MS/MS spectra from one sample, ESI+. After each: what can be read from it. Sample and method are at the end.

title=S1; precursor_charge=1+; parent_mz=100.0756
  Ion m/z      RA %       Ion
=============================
  82.0652         3  C5H8N+
  83.0129         3
  83.0493        33  C5H7O+
  83.0857         5
 100.0757       100 C5H10NO+ (precursor)
The ion is C5H10NO+. Estimated probability 1.00. Observed at 163 s.

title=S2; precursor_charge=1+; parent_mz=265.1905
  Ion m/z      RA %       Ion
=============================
  84.0809       100 C5H10N+
 248.1639        15 C15H22NO2+
The ion is C15H25N2O2+. Estimated probability 0.97. Observed at 167 s.

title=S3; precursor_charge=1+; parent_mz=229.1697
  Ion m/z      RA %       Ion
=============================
  86.0965        31 C5H12N+
 113.0597         5
 144.0807        11 C10H10N+
 156.0808        13 C11H10N+
 212.1434       100 C15H18N+
 229.1698        38 C15H21N2+ (precursor)
C15H21N2+; most likely C15H20N2 as [M+H]+. No structure assigned. Estimated probability 0.83. Observed at 179 s.

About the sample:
Source: Homo sapiens
MS platform: Q Exactive
Study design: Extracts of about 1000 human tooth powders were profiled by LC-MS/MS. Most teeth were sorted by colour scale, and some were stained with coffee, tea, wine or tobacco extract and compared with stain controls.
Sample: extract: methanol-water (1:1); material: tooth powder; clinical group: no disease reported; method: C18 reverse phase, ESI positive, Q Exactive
Project: phase2 1000 teeth
